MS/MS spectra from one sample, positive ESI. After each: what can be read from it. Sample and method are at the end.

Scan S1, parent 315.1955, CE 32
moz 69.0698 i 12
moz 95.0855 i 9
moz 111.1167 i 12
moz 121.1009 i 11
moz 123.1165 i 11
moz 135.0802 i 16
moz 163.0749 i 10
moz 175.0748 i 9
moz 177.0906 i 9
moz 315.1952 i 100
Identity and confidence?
The ion is C20H27O3+. Retention 469 s.
Peak assignments: 69.0698 C5H9+; 95.0855 C7H11+; 111.1167 C8H15+; 135.0802 C9H11O+; 163.0749 C10H11O2+; 175.0748 C11H11O2+; 177.0906 C11H13O2+; 315.1952 precursor

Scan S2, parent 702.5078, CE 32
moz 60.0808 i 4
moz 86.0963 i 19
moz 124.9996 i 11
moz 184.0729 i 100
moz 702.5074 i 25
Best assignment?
[M+H]+ of PC 30:2, C38H72NO8P (rule-based lipid annotation). Retention 469 s.
Peak assignments: 60.0808 C3H10N+; 86.0963 C5H12N+; 124.9996 C2H6O4P+; 184.0729 C5H15NO4P+; 702.5074 precursor

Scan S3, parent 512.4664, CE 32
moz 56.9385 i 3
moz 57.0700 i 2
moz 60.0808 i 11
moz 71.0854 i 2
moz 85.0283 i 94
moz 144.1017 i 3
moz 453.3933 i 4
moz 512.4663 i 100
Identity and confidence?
Level 3: CAR 24:0 | C31H61NO4 | [M+H]+. Retention 472 s.
Peak assignments: 60.0808 C3H10N+; 85.0283 C4H5O2+; 512.4663 precursor

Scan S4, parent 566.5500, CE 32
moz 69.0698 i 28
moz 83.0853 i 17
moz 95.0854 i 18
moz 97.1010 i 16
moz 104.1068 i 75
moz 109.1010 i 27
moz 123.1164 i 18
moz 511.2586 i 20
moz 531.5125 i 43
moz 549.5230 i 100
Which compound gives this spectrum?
Tentative composition C36H72NO3+. Retention 474 s.
Peak assignments: 69.0698 C5H9+; 83.0853 C6H11+; 95.0854 C7H11+; 97.1010 C7H13+; 109.1010 C8H13+; 531.5125 C36H67O2+ (loss of H2O + NH3); 549.5230 C36H69O3+ (loss of NH3)

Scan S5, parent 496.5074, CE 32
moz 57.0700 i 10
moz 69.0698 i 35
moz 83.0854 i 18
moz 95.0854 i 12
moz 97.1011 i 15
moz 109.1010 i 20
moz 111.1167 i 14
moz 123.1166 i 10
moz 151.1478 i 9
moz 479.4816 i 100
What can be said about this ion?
The ion is C32H66NO2+. Retention 474 s.
Peak assignments: 57.0700 C4H9+; 69.0698 C5H9+; 83.0854 C6H11+; 95.0854 C7H11+; 97.1011 C7H13+; 109.1010 C8H13+; 111.1167 C8H15+; 151.1478 C11H19+; 479.4816 C32H63O2+ (loss of NH3)

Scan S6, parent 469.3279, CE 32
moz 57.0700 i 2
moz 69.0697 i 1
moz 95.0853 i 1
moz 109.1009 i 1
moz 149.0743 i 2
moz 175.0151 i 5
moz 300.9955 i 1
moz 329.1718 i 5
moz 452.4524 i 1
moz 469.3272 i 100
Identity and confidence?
The ion is C28H46NaO4+. This ion alone may not settle the call. Retention 470 s.
Peak assignments: 57.0700 C4H9+; 69.0697 C5H9+; 95.0853 C7H11+; 109.1009 C8H13+; 329.1718 C18H26NaO4+; 469.3272 precursor

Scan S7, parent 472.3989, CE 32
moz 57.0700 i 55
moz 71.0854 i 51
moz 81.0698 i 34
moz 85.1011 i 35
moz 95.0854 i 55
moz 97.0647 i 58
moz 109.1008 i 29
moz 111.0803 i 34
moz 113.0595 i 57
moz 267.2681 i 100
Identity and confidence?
Tentative composition C27H54NO5+. Retention 471 s.
Peak assignments: 57.0700 C4H9+; 71.0854 C5H11+; 81.0698 C6H9+; 85.1011 C6H13+; 95.0854 C7H11+; 97.0647 C6H9O+; 109.1008 C8H13+; 111.0803 C7H11O+; 113.0595 C6H9O2+; 267.2681 C18H35O+

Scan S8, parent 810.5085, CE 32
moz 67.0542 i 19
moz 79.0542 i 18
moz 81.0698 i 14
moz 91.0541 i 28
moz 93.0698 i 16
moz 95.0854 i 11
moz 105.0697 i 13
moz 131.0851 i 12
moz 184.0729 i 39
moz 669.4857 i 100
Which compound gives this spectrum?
The ion is C47H73NO8P+. Retention 468 s.
Peak assignments: 67.0542 C5H7+; 79.0542 C6H7+; 81.0698 C6H9+; 91.0541 C7H7+; 93.0698 C7H9+; 95.0854 C7H11+; 105.0697 C8H9+; 131.0851 C10H11+; 184.0729 C5H15NO4P+; 669.4857 C45H65O4+

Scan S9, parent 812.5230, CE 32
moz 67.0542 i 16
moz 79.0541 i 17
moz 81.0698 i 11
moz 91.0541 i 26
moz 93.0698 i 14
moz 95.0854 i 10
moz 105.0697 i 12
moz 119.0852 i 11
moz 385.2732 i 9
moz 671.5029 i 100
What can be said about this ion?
The ion is C47H75NO8P+. Retention 481 s.
Peak assignments: 67.0542 C5H7+; 79.0541 C6H7+; 81.0698 C6H9+; 91.0541 C7H7+; 93.0698 C7H9+; 95.0854 C7H11+; 105.0697 C8H9+; 119.0852 C9H11+; 671.5029 C45H67O4+

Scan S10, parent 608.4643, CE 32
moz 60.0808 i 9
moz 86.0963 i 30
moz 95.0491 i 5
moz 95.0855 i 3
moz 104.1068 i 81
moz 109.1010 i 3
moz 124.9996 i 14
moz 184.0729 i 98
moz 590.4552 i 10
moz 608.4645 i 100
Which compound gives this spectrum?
Level 3: LPC 24:0 | C32H66NO7P | [M+H]+. Retention 483 s.
Peak assignments: 60.0808 C3H10N+; 86.0963 C5H12N+; 95.0491 C6H7O+; 104.1068 C5H14NO+; 124.9996 C2H6O4P+; 184.0729 C5H15NO4P+; 590.4552 C32H65NO6P+ (loss of H2O); 608.4645 precursor

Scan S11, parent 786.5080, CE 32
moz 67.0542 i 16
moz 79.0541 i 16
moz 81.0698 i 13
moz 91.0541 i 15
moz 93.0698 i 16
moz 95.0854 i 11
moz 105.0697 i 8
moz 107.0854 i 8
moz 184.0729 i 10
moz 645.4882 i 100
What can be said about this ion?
The ion is C45H73NO8P+. Likely class: Glycerophospholipids. Retention 472 s.
Peak assignments: 67.0542 C5H7+; 79.0541 C6H7+; 81.0698 C6H9+; 91.0541 C7H7+; 93.0698 C7H9+; 95.0854 C7H11+; 105.0697 C8H9+; 107.0854 C8H11+; 184.0729 C5H15NO4P+; 645.4882 C43H65O4+

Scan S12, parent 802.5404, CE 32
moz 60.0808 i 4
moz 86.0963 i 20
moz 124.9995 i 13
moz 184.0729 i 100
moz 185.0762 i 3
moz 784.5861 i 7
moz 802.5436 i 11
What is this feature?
PC 38:8, C46H76NO8P, [M+H]+; phosphatidylcholine by its class-specific fragments. Retention 470 s.
Peak assignments: 60.0808 C3H10N+; 86.0963 C5H12N+; 124.9995 C2H6O4P+; 184.0729 C5H15NO4P+; 802.5436 precursor

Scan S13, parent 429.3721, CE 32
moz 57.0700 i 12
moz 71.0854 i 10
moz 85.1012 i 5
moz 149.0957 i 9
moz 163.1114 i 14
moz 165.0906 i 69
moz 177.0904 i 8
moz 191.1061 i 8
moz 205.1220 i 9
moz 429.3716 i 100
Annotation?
The ion is C29H49O2+. Likely class: Prenol lipids. Retention 478 s.
Peak assignments: 57.0700 C4H9+; 71.0854 C5H11+; 85.1012 C6H13+; 149.0957 C10H13O+; 163.1114 C11H15O+; 165.0906 C10H13O2+; 177.0904 C11H13O2+; 191.1061 C12H15O2+; 205.1220 C13H17O2+; 429.3716 precursor

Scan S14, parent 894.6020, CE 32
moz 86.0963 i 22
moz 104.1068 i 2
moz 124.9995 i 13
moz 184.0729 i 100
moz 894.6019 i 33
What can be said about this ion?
The ion is best explained as C53H85NO8P+. Retention 470 s.
Peak assignments: 86.0963 C5H12N+; 124.9995 C2H6O4P+; 184.0729 C5H15NO4P+; 894.6019 precursor

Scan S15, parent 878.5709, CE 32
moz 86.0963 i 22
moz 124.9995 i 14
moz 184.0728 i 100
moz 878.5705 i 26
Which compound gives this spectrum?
Fragments are those of a phosphatidylcholine. Mass fits PC 44:12, C52H80NO8P, as [M+H]+. Retention 468 s.
Peak assignments: 86.0963 C5H12N+; 124.9995 C2H6O4P+; 184.0728 C5H15NO4P+; 878.5705 precursor

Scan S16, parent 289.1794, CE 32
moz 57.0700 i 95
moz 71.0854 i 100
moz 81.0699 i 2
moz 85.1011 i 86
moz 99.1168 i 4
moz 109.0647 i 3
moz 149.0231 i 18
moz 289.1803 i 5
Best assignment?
The ion is C18H25O3+. This ion alone may not settle the call. Retention 474 s.
Peak assignments: 57.0700 C4H9+; 71.0854 C5H11+; 85.1011 C6H13+; 149.0231 C8H5O3+; 289.1803 precursor

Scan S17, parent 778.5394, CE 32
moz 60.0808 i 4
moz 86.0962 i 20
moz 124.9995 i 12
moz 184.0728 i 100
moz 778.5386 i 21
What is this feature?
Fragments are those of a phosphatidylcholine. Mass fits PC 36:6, C44H76NO8P, as [M+H]+. Retention 471 s.
Peak assignments: 60.0808 C3H10N+; 86.0962 C5H12N+; 124.9995 C2H6O4P+; 184.0728 C5H15NO4P+; 778.5386 precursor

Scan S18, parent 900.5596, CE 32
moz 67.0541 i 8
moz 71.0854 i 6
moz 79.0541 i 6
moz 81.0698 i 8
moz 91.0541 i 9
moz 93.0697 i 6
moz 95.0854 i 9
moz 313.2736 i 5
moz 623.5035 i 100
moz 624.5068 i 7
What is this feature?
PI 38:6, C47H79O13P, [M+NH4]+; phosphatidylinositol by its class-specific fragments. Retention 483 s.
Peak assignments: 67.0541 C5H7+; 71.0854 C5H11+; 79.0541 C6H7+; 81.0698 C6H9+; 91.0541 C7H7+; 93.0697 C7H9+; 95.0854 C7H11+; 313.2736 C19H37O3+

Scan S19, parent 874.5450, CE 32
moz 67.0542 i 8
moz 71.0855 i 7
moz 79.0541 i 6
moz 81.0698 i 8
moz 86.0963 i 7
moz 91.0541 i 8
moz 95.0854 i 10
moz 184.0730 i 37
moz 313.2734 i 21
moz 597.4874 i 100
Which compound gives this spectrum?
The ion is C45H81NO13P+. Retention 476 s.
Peak assignments: 67.0542 C5H7+; 71.0855 C5H11+; 79.0541 C6H7+; 81.0698 C6H9+; 91.0541 C7H7+; 95.0854 C7H11+; 184.0730 C5H15NO4P+; 313.2734 C19H37O3+

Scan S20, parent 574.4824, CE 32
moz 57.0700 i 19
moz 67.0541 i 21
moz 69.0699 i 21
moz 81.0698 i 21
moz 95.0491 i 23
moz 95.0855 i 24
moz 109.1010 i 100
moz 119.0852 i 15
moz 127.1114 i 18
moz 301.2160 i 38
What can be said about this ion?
Likely formula C36H60O4 ([M+NH4]+, ion C36H64NO4+). Retention 480 s.
Peak assignments: 57.0700 C4H9+; 67.0541 C5H7+; 69.0699 C5H9+; 81.0698 C6H9+; 95.0491 C6H7O+; 95.0855 C7H11+; 109.1010 C8H13+; 119.0852 C9H11+; 127.1114 C8H15O+; 301.2160 C20H29O2+

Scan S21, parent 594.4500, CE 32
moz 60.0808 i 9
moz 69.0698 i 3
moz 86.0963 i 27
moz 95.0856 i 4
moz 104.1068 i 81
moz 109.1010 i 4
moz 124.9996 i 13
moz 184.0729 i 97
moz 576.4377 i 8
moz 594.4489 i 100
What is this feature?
Lipid: LPC 23:0 (C31H64NO7P, [M+H]+). Branching and the place of the chain on the backbone are not determined. Retention 471 s.
Peak assignments: 60.0808 C3H10N+; 86.0963 C5H12N+; 104.1068 C5H14NO+; 124.9996 C2H6O4P+; 184.0729 C5H15NO4P+; 576.4377 C31H63NO6P+ (loss of H2O); 594.4489 precursor

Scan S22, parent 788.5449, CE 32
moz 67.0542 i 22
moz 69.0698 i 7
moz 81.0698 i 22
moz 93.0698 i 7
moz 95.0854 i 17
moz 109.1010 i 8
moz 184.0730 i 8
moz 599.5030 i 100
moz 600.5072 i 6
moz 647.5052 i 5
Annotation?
[M+NH4]+ of PG 36:4, C42H75O10P (rule-based lipid annotation). Retention 481 s.
Peak assignments: 67.0542 C5H7+; 69.0698 C5H9+; 81.0698 C6H9+; 93.0698 C7H9+; 95.0854 C7H11+; 109.1010 C8H13+; 599.5030 C39H67O4+

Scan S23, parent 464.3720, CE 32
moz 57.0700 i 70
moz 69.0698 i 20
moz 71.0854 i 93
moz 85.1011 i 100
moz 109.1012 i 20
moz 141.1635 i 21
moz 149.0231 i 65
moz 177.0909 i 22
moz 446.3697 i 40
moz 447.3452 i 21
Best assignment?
The ion is C28H50NO4+. Retention 470 s.
Peak assignments: 57.0700 C4H9+; 69.0698 C5H9+; 71.0854 C5H11+; 85.1011 C6H13+; 109.1012 C8H13+; 141.1635 C10H21+; 149.0231 C8H5O3+; 177.0909 C11H13O2+; 447.3452 C28H47O4+ (loss of NH3)

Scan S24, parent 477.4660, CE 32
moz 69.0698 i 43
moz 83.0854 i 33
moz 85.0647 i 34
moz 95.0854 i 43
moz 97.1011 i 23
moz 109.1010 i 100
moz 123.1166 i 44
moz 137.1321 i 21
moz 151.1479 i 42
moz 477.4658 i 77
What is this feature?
The ion is C32H61O2+. Retention 473 s.
Peak assignments: 69.0698 C5H9+; 83.0854 C6H11+; 85.0647 C5H9O+; 95.0854 C7H11+; 97.1011 C7H13+; 109.1010 C8H13+; 137.1321 C10H17+; 151.1479 C11H19+; 477.4658 precursor

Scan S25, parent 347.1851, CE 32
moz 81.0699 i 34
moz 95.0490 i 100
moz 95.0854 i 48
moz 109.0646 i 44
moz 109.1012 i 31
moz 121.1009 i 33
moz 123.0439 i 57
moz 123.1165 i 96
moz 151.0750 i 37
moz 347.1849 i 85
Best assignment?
The ion is C20H27O5+. Retention 474 s.
Peak assignments: 81.0699 C6H9+; 95.0490 C6H7O+; 95.0854 C7H11+; 109.0646 C7H9O+; 109.1012 C8H13+; 123.0439 C7H7O2+; 151.0750 C9H11O2+; 347.1849 precursor

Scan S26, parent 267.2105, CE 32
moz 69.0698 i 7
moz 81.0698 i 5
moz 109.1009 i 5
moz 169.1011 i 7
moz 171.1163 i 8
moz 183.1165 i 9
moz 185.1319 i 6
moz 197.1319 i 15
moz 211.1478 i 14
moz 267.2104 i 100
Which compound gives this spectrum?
The ion is C20H27+. Retention 471 s.
Peak assignments: 69.0698 C5H9+; 81.0698 C6H9+; 109.1009 C8H13+; 169.1011 C13H13+ (loss of C7H14); 171.1163 C13H15+ (loss of C7H12); 183.1165 C14H15+ (loss of C6H12); 185.1319 C14H17+ (loss of C6H10); 197.1319 C15H17+ (loss of C5H10); 211.1478 C16H19+ (loss of C4H8); 267.2104 precursor

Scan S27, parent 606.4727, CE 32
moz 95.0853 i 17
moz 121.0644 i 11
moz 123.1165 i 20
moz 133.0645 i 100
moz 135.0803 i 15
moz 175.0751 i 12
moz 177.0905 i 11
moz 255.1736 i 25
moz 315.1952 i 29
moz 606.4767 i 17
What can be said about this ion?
Likely formula C36H60O6 ([M+NH4]+, ion C36H64NO6+). Retention 470 s.
Peak assignments: 95.0853 C7H11+; 121.0644 C8H9O+; 133.0645 C9H9O+; 135.0803 C9H11O+; 175.0751 C11H11O2+; 177.0905 C11H13O2+; 255.1736 C18H23O+; 315.1952 C20H27O3+; 606.4767 precursor

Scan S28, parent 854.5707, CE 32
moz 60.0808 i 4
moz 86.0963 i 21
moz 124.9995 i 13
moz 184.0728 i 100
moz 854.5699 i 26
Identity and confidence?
Fragments are those of a phosphatidylcholine. Mass fits PC 42:10, C50H80NO8P, as [M+H]+. Retention 475 s.
Peak assignments: 60.0808 C3H10N+; 86.0963 C5H12N+; 124.9995 C2H6O4P+; 184.0728 C5H15NO4P+; 854.5699 precursor

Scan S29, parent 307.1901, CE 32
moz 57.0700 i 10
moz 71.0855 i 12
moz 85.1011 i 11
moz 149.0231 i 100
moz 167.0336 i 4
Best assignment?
Likely formula C18H26O4 ([M+H]+, ion C18H27O4+). Likely class: Benzene and substituted derivatives. Retention 476 s.
Structure candidates for C18H26O4 [M+H]+, most likely first: Monoisodecyl phthalate, CC(C)CCCCCCCOC(=O)c1ccccc1C(=O)O, p=11%; something else, p=89%
Peak assignments: 57.0700 C4H9+; 71.0855 C5H11+; 85.1011 C6H13+; 149.0231 C8H5O3+

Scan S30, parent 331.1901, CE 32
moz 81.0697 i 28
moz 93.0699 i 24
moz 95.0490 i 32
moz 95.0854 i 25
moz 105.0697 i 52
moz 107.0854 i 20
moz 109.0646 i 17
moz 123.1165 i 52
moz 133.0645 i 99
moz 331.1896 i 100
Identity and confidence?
The ion is C20H27O4+. Retention 474 s.
Peak assignments: 81.0697 C6H9+; 93.0699 C7H9+; 95.0490 C6H7O+; 95.0854 C7H11+; 105.0697 C8H9+; 107.0854 C8H11+; 109.0646 C7H9O+; 133.0645 C9H9O+; 331.1896 precursor

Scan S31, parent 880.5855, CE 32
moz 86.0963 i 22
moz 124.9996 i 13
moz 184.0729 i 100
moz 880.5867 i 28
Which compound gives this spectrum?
phosphatidylcholine; PC 44:11; C52H82NO8P; [M+H]+. Retention 477 s.
Peak assignments: 86.0963 C5H12N+; 124.9996 C2H6O4P+; 184.0729 C5H15NO4P+; 880.5867 precursor

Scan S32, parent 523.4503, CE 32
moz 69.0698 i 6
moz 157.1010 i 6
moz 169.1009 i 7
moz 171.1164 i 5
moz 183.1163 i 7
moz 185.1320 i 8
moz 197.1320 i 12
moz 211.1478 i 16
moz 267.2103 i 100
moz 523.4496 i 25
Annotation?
The ion is C36H59O2+. Retention 468 s.
Structure candidates, most likely first: CCCCCCCCCCCCCCCC(=O)OCC=C(C)C=CC=C(C)C#CC1=C(C)CCCC1(C)C as [M+H]+ (in silico), p=7%; CCCCCCCCCCCCCCCC(=O)OCC=C(C)C(O)C#CC(C)=CCC1=C(C)CCCC1(C)C as [M+H-H2O]+, p=3%; something else, p=90%
Peak assignments: 69.0698 C5H9+; 157.1010 C12H13+; 169.1009 C13H13+; 171.1164 C13H15+; 183.1163 C14H15+; 185.1320 C14H17+; 197.1320 C15H17+; 211.1478 C16H19+; 267.2103 C20H27+; 523.4496 precursor

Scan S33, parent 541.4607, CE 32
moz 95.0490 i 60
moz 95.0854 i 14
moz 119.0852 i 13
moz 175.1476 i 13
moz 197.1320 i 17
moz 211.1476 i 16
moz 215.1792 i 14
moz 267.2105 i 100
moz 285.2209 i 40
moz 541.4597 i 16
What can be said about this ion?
The ion is C36H61O3+. Retention 470 s.
Structure candidates for C36H60O3 [M+H]+, most likely first: CCCCCCCCCCCCCCCC(=O)OCC=C(C)C=CC=C(C)C=CC12OC1(C)CCCC2(C)C, p=16%; something else, p=84%
Peak assignments: 95.0490 C6H7O+; 95.0854 C7H11+; 119.0852 C9H11+; 175.1476 C13H19+; 197.1320 C15H17+; 211.1476 C16H19+; 215.1792 C16H23+; 267.2105 C20H27+; 285.2209 C20H29O+; 541.4597 precursor

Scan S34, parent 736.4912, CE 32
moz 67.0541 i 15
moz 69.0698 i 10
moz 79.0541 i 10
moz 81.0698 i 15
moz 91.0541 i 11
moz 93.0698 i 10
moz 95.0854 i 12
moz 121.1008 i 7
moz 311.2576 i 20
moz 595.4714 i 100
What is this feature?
The ion is C41H71NO8P+. Likely class: Glycerophospholipids. Retention 477 s.
Peak assignments: 67.0541 C5H7+; 69.0698 C5H9+; 79.0541 C6H7+; 81.0698 C6H9+; 91.0541 C7H7+; 93.0698 C7H9+; 95.0854 C7H11+; 311.2576 C19H35O3+; 595.4714 C39H63O4+

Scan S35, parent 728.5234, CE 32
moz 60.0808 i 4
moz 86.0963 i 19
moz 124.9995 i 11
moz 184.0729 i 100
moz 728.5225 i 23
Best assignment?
Lipid: PC 32:3 (C40H74NO8P, [M+H]+). Retention 475 s.
Peak assignments: 60.0808 C3H10N+; 86.0963 C5H12N+; 124.9995 C2H6O4P+; 184.0729 C5H15NO4P+; 728.5225 precursor

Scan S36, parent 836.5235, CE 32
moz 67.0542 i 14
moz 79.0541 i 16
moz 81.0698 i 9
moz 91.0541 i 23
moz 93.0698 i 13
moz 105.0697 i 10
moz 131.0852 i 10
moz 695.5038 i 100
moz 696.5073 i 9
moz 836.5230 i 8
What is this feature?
The ion is C49H75NO8P+. Likely class: Glycerophospholipids. Retention 475 s.
Peak assignments: 67.0542 C5H7+; 79.0541 C6H7+; 81.0698 C6H9+; 91.0541 C7H7+; 93.0698 C7H9+; 105.0697 C8H9+; 131.0852 C10H11+; 695.5038 C47H67O4+; 836.5230 precursor

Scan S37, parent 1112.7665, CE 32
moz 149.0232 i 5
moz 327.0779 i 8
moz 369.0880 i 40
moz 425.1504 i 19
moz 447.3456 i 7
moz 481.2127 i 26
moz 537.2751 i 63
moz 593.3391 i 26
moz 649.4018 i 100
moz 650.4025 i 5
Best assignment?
No confident match or formula. Retention 472 s.

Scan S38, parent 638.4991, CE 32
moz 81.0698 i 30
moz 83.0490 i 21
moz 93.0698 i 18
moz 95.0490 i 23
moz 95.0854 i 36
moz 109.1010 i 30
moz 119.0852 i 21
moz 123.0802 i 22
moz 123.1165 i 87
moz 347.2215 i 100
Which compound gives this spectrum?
Likely formula C37H64O7 ([M+NH4]+, ion C37H68NO7+). Retention 477 s.
Peak assignments: 81.0698 C6H9+; 83.0490 C5H7O+; 93.0698 C7H9+; 95.0490 C6H7O+; 95.0854 C7H11+; 109.1010 C8H13+; 119.0852 C9H11+; 347.2215 C21H31O4+

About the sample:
Sample origin: Mus musculus
Instrument: Thermo Q Exactive HF hybrid Orbitrap
Run details: material: liver; medium: standard chow diet
Study: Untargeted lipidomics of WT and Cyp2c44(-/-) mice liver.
